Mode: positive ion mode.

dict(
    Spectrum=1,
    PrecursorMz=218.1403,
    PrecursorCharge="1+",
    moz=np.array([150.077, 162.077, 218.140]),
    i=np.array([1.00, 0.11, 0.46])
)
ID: Ion C11H16N5+, likely [M+H]+ of C11H15N5; structure open. (p = 0.98). tR 2.4 min.
Structure candidates for C11H15N5 [M+H]+, most likely first: 50% 9-methyl-N-(3-methylbut-2-enyl)purin-6-amine, CC(C)=CCNc1ncnc2c1ncn2C; 7% CC(C)=CCNc1ncnc2c1cnn2C; 7% 7-methyl-N-(3-methylbut-2-enyl)purin-6-amine, CC(C)=CCNc1ncnc2ncn(C)c12; 36% other
Annotated peaks: 150.077: C6H8N5+ loss of C5H8; 162.077: C7H8N5+ loss of C4H8; 218.140: C11H16N5+ (precursor)

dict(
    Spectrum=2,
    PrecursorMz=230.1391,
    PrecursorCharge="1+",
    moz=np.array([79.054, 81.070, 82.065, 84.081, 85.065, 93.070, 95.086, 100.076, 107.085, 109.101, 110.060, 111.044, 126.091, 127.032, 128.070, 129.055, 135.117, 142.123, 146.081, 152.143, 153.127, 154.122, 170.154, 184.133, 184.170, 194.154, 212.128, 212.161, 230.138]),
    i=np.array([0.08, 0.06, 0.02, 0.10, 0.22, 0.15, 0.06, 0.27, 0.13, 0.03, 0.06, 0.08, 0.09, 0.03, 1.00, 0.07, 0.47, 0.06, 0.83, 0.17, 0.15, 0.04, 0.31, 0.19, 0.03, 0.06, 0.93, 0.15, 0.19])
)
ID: Ion C11H20NO4+, likely [M+H]+ of C11H19NO4; structure open. (p = 0.93). tR 2.5 min.
Annotated peaks: 79.054: C6H7+; 81.070: C6H9+; 84.081: C5H10N+; 85.065: C5H9O+; 93.070: C7H9+; 95.086: C7H11+; 100.076: C5H10NO+; 107.085: C8H11+; 110.060: C6H8NO+; 111.044: C6H7O2+; 126.091: C7H12NO+; 128.070: C6H10NO2+; 129.055: C6H9O3+; 135.117: C10H15+ loss of CH5NO4; 142.123: C8H16NO+ loss of C3H4O3; 146.081: C6H12NO3+ loss of C5H8O; 152.143: C10H18N+ loss of CH2O4; 153.127: C10H17O+ loss of CH3NO3; 184.133: C10H18NO2+ loss of CH2O2; 212.128: C11H18NO3+ loss of H2O; 230.138: C11H20NO4+ (precursor)

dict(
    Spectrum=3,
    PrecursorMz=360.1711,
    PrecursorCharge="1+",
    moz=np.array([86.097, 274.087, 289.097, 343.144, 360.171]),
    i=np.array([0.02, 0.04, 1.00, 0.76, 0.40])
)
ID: Ion formula probably C22H22N3O2+. (p = 0.74). tR 2.5 min.
Annotated peaks: 289.097: C18H13N2O2+ loss of C4H9N; 343.144: C22H19N2O2+ loss of NH3; 360.171: C22H22N3O2+ (precursor)

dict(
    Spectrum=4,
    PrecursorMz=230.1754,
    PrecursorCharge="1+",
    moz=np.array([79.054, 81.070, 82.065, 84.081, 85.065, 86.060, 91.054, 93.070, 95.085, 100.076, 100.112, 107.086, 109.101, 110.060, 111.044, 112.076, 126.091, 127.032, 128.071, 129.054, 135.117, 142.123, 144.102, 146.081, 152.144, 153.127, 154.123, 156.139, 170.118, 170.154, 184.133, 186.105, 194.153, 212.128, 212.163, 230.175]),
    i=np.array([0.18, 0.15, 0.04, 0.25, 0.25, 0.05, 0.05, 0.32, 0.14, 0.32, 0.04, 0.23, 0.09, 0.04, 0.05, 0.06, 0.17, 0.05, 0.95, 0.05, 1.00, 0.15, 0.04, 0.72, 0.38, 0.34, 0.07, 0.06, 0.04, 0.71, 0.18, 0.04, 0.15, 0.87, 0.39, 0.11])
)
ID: Ion formula C12H24NO3+; adduct and structure open. (p = 0.96). tR 2.5 min.
Annotated peaks: 79.054: C6H7+; 81.070: C6H9+; 82.065: C5H8N+; 84.081: C5H10N+; 85.065: C5H9O+; 86.060: C4H8NO+; 91.054: C7H7+; 93.070: C7H9+; 95.085: C7H11+; 100.076: C5H10NO+; 100.112: C6H14N+; 107.086: C8H11+; 109.101: C8H13+; 110.060: C6H8NO+; 111.044: C6H7O2+; 112.076: C6H10NO+; 126.091: C7H12NO+; 128.071: C6H10NO2+; 129.054: C6H9O3+; 135.117: C10H15+ loss of C2H9NO3; 142.123: C8H16NO+ loss of C4H8O2; 144.102: C7H14NO2+ loss of C5H10O; 146.081: C6H12NO3+ loss of C6H12; 152.144: C10H18N+ loss of C2H6O3; 153.127: C10H17O+ loss of C2H7NO2; 154.123: C9H16NO+ loss of C3H8O2; 156.139: C9H18NO+ loss of C3H6O2; 170.154: C10H20NO+ loss of C2H4O2; 184.133: C10H18NO2+ loss of C2H6O; 194.153: C12H20NO+ loss of 2 H2O; 212.163: C12H22NO2+ loss of H2O; 230.175: C12H24NO3+ (precursor)

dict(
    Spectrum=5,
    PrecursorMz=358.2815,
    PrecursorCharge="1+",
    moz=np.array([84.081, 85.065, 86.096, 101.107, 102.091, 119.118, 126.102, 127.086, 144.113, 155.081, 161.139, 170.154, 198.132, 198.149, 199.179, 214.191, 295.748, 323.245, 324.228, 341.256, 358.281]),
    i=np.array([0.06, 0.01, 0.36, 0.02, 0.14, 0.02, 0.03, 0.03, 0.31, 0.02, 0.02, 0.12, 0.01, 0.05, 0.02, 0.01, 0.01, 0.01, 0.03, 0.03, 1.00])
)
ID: Ion C17H36N5O3+, likely [M+H]+ of C17H35N5O3; structure open. (p = 0.96). tR 2.6 min.
Structure candidates for C17H35N5O3 [M+H]+, most likely first: 13% CC(C)CC(=O)NC(CC(C)C)C(=O)NC(CO)CCCNC(=N)N (in silico); 3% CCC(C)C(NC(=O)CC(C)C)C(=O)NC(CO)CCCNC(=N)N (in silico); 84% other
Annotated peaks: 84.081: C5H10N+; 86.096: C5H12N+; 101.107: C5H13N2+; 102.091: C5H12NO+; 119.118: C5H15N2O+; 126.102: C6H12N3+; 127.086: C6H11N2O+; 144.113: C6H14N3O+; 155.081: C7H11N2O2+; 161.139: C6H17N4O+; 170.154: C10H20NO+; 198.149: C11H20NO2+; 341.256: C17H33N4O3+ loss of NH3; 358.281: C17H36N5O3+ (precursor)

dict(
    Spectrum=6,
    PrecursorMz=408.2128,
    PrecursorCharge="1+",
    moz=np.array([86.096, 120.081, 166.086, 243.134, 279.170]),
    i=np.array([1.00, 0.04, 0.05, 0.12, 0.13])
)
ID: Ion C20H30N3O6+, likely [M+H]+ of C20H29N3O6; structure open. (p = 1.00). tR 2.7 min.
Structure candidates for C20H29N3O6 [M+H]+, most likely first: 20% CC(C)CC(NC(=O)CCC(N)C(=O)O)C(=O)NC(Cc1ccccc1)C(=O)O (in silico); 12% CCC(C)C(NC(=O)CCC(N)C(=O)O)C(=O)NC(Cc1ccccc1)C(=O)O; 68% other
Annotated peaks: 86.096: C5H12N+; 120.081: C8H10N+; 166.086: C9H12NO2+; 243.134: C11H19N2O4+; 279.170: C15H23N2O3+

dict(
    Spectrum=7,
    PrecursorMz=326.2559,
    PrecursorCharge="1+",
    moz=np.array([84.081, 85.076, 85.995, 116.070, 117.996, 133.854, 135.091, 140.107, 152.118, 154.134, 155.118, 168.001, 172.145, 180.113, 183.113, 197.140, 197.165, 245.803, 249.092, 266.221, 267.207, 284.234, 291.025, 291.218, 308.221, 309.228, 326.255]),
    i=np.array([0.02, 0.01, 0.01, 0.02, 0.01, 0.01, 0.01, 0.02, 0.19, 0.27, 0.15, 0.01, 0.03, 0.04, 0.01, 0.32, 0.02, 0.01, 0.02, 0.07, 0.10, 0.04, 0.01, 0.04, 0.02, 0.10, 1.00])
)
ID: Ion formula C16H32N5O2+; adduct and structure open. (p = 0.93). tR 2.8 min.
Annotated peaks: 84.081: C5H10N+; 85.076: C4H9N2+; 116.070: C5H10NO2+; 135.091: C8H11N2+; 140.107: C8H14NO+; 152.118: C8H14N3+; 154.134: C8H16N3+; 155.118: C8H15N2O+; 172.145: C8H18N3O+; 180.113: C9H14N3O+; 183.113: C9H15N2O2+; 197.140: C9H17N4O+; 197.165: C11H21N2O+; 267.207: C15H27N2O2+ loss of CH5N3; 284.234: C15H30N3O2+ loss of CH2N2; 291.218: C16H27N4O+ loss of H2O + NH3; 309.228: C16H29N4O2+ loss of NH3; 326.255: C16H32N5O2+ (precursor)

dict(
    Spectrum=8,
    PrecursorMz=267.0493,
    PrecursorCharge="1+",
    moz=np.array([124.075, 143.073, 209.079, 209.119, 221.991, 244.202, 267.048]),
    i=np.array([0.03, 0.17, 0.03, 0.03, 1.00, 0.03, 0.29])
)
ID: Ion C12H16BrN2+, likely [M+H]+ of C12H15BrN2; structure open. (p = 0.99). tR 2.9 min.
Structure candidates for C12H15BrN2 [M+H]+, most likely first: 25% 5-Bromo-DMT, CN(C)CCc1c[nH]c2ccc(Br)cc12; 7% 2-(6-bromo-1H-indol-3-yl)-N,N-dimethylethanamine, CN(C)CCc1c[nH]c2cc(Br)ccc12; 68% other
Annotated peaks: 143.073: C10H9N+•; 221.991: C10H9BrN+ loss of C2H7N; 267.048: C12H16BrN2+ (precursor)

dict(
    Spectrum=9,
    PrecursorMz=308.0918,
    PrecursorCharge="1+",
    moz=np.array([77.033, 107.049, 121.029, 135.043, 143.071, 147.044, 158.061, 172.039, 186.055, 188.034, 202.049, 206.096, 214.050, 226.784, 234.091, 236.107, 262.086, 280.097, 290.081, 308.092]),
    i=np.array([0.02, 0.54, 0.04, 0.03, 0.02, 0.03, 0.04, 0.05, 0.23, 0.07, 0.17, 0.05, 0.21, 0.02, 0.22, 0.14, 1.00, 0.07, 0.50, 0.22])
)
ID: Ion C18H14NO4+, likely [M+H]+ of C18H13NO4; structure open. (p = 0.77). tR 2.9 min.
Annotated peaks: 107.049: C7H7O+; 121.029: C7H5O2+; 158.061: C10H8NO+; 172.039: C10H6NO2+; 186.055: C11H8NO2+; 188.034: C10H6NO3+; 202.049: C11H8NO3+; 206.096: C15H12N+; 214.050: C12H8NO3+ loss of C6H6O; 234.091: C16H12NO+ loss of C2H2O3; 236.107: C16H14NO+ loss of C2O3; 262.086: C17H12NO2+ loss of CH2O2; 280.097: C17H14NO3+ loss of CO; 290.081: C18H12NO3+ loss of H2O; 308.092: C18H14NO4+ (precursor)

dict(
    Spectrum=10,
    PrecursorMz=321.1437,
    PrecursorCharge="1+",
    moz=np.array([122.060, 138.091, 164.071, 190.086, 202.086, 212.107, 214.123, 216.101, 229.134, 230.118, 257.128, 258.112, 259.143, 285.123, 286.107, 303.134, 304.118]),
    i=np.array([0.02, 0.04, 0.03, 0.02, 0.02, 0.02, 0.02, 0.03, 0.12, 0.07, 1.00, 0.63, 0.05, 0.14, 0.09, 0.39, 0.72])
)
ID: Ion formula C16H21N2O5+; adduct and structure open. (p = 1.00). tR 2.9 min.
Annotated peaks: 138.091: C8H12NO+; 229.134: C14H17N2O+ loss of C2H4O4; 230.118: C14H16NO2+ loss of C2H5NO3; 257.128: C15H17N2O2+ loss of CH2O2 + H2O; 258.112: C15H16NO3+ loss of CH5NO2; 259.143: C15H19N2O2+ loss of CH2O3; 285.123: C16H17N2O3+ loss of 2 H2O; 286.107: C16H16NO4+ loss of H2O + NH3; 303.134: C16H19N2O4+ loss of H2O; 304.118: C16H18NO5+ loss of NH3

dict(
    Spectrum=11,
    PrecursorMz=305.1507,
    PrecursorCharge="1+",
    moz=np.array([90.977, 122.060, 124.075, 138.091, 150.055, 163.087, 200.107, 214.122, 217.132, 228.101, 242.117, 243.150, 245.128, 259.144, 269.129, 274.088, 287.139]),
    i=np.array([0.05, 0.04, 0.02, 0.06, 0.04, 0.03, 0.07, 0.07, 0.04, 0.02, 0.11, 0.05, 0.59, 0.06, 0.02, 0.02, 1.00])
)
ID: Ion C16H21N2O4+, likely [M+H]+ of C16H20N2O4; structure open. Class: Pyrrolines. (p = 0.98). tR 3.0 min.
Structure candidates for C16H20N2O4 [M+H]+, most likely first: 15% CCC1=C(C=C2NC(=O)C(CCC(=O)O)=C2C)NC(=O)C1C; 14% CCC1C(=O)NC(C=C2NC(=O)C(CCC(=O)O)=C2C)=C1C; 71% other
Annotated peaks: 122.060: C7H8NO+; 138.091: C8H12NO+; 150.055: C8H8NO2+; 200.107: C13H14NO+; 214.122: C14H16NO+ loss of C2H5NO3; 242.117: C15H16NO2+ loss of CH5NO2; 243.150: C15H19N2O+ loss of CH2O3; 245.128: C14H17N2O2+ loss of C2H4O2; 259.144: C15H19N2O2+ loss of CH2O2; 287.139: C16H19N2O3+ loss of H2O

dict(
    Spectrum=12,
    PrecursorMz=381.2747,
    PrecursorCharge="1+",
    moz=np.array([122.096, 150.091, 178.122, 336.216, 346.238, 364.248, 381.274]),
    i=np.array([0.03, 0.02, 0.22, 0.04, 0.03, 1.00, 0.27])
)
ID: Ion formula C21H37N2O4+; adduct and structure open. (p = 0.94). tR 3.0 min.
Annotated peaks: 178.122: C11H16NO+; 364.248: C21H34NO4+ loss of NH3; 381.274: C21H37N2O4+ (precursor)

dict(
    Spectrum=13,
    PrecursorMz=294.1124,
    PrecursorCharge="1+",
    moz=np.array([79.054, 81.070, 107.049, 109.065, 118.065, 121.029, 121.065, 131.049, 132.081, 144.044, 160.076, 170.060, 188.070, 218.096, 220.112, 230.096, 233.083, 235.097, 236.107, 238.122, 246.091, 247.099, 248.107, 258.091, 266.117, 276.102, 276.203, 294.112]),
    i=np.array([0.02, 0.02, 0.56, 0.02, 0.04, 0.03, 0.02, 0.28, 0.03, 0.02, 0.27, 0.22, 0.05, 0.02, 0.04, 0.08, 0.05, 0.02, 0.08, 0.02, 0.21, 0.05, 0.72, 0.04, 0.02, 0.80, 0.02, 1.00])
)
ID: Ion C18H16NO3+, likely [M+H]+ of C18H15NO3; structure open. (p = 0.86). tR 3.0 min.
Annotated peaks: 107.049: C7H7O+; 118.065: C8H8N+; 131.049: C9H7O+; 160.076: C10H10NO+; 170.060: C11H8NO+; 188.070: C11H10NO2+; 220.112: C16H14N+ loss of C2H2O3; 230.096: C17H12N+ loss of CH2O2 + H2O; 236.107: C16H14NO+ loss of C2H2O2; 246.091: C17H12NO+ loss of CH4O2; 248.107: C17H14NO+ loss of CH2O2; 258.091: C18H12NO+ loss of 2 H2O; 276.102: C18H14NO2+ loss of H2O; 294.112: C18H16NO3+ (precursor)

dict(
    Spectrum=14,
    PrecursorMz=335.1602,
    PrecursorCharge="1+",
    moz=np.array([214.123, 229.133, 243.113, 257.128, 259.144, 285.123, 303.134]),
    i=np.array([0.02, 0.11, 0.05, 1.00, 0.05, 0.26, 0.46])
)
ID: Ion C17H23N2O5+, likely [M+H]+ of C17H22N2O5; structure open. (p = 0.93). tR 3.1 min.
Annotated peaks: 229.133: C14H17N2O+; 243.113: C14H15N2O2+ loss of C3H8O3; 257.128: C15H17N2O2+ loss of C2H6O3; 259.144: C15H19N2O2+ loss of C2H4O3; 285.123: C16H17N2O3+ loss of CH6O2; 303.134: C16H19N2O4+ loss of CH4O

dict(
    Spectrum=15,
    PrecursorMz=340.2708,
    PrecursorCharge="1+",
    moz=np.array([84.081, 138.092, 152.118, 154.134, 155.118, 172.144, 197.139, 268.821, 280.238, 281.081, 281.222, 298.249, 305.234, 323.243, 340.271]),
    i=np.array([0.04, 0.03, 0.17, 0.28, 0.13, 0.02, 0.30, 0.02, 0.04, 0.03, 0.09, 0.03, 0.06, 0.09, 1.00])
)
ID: Ion C17H34N5O2+, likely [M+H]+ of C17H33N5O2; structure open. (p = 0.75). tR 3.1 min.
Annotated peaks: 84.081: C5H10N+; 138.092: C8H12NO+; 152.118: C8H14N3+; 154.134: C8H16N3+; 155.118: C8H15N2O+; 172.144: C8H18N3O+; 197.139: C9H17N4O+; 280.238: C16H30N3O+ loss of CH4N2O; 281.222: C16H29N2O2+ loss of CH5N3; 298.249: C16H32N3O2+ loss of CH2N2; 305.234: C17H29N4O+ loss of H2O + NH3; 340.271: C17H34N5O2+ (precursor)

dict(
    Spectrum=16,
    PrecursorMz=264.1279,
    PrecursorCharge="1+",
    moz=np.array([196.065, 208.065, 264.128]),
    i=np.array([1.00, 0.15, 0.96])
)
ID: Ion C12H18N5S+, likely [M+H]+ of C12H17N5S; structure open. (p = 0.98). tR 3.1 min.
Structure candidates for C12H17N5S [M+H]+, most likely first: 50% CSc1nc(NCC=C(C)C)c2ncn(C)c2n1; 9% CSc1nc(NCC=C(C)C)c2c(ncn2C)n1; 3% CSc1nc(NCC=C(C)C)c2n[nH]c(C)c2n1; 38% other
Annotated peaks: 196.065: C7H10N5S+ loss of C5H8; 208.065: C8H10N5S+ loss of C4H8; 264.128: C12H18N5S+ (precursor)

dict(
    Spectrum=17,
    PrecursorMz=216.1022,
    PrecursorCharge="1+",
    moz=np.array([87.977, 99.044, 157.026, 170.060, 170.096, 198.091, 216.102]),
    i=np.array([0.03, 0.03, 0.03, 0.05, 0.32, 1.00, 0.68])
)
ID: Ion C13H14NO2+, likely [M+H]+ of C13H13NO2; structure open. (p = 0.99). tR 3.2 min.
Annotated peaks: 170.060: C11H8NO+ loss of C2H6O; 170.096: C12H12N+ loss of CH2O2; 198.091: C13H12NO+ loss of H2O; 216.102: C13H14NO2+ (precursor)

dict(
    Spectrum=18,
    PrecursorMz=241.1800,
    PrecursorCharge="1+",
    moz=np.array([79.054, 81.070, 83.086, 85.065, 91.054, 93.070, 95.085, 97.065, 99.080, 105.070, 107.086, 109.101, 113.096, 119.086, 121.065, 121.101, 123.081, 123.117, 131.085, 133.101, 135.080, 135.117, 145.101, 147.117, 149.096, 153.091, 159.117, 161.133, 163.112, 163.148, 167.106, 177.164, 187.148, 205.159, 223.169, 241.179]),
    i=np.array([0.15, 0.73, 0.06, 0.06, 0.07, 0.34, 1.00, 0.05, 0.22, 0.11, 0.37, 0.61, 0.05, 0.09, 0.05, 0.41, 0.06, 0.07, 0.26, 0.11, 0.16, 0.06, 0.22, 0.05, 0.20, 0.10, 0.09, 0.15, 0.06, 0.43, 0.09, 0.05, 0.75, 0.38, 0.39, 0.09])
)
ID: Ion formula C14H25O3+; adduct and structure open. (p = 1.00). tR 3.2 min.
Annotated peaks: 79.054: C6H7+; 81.070: C6H9+; 83.086: C6H11+; 85.065: C5H9O+; 91.054: C7H7+; 93.070: C7H9+; 95.085: C7H11+; 97.065: C6H9O+; 99.080: C6H11O+; 105.070: C8H9+; 107.086: C8H11+; 109.101: C8H13+; 113.096: C7H13O+; 119.086: C9H11+; 121.065: C8H9O+; 121.101: C9H13+; 123.081: C8H11O+; 123.117: C9H15+; 131.085: C10H11+; 135.117: C10H15+; 145.101: C11H13+ loss of C3H12O3; 147.117: C11H15+ loss of C3H10O3; 153.091: C9H13O2+ loss of C5H12O; 159.117: C12H15+ loss of C2H10O3; 161.133: C12H17+ loss of C2H8O3; 163.112: C11H15O+ loss of C3H10O2; 163.148: C12H19+ loss of C2H6O3; 167.106: C10H15O2+ loss of C4H10O; 177.164: C13H21+ loss of CH2O2 + H2O; 187.148: C14H19+ loss of 3 H2O; 205.159: C14H21O+ loss of 2 H2O; 223.169: C14H23O2+ loss of H2O; 241.179: C14H25O3+ (precursor)

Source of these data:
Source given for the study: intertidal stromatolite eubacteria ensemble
Instrument: Q Exactive
Preparation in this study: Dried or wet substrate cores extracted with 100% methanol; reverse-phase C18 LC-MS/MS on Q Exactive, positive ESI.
Setting: Lower of pool
Method: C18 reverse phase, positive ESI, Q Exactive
Time: day 2
Extract: methanol (100%)
Core depth: top
Material: stromatolite substrate core
Title: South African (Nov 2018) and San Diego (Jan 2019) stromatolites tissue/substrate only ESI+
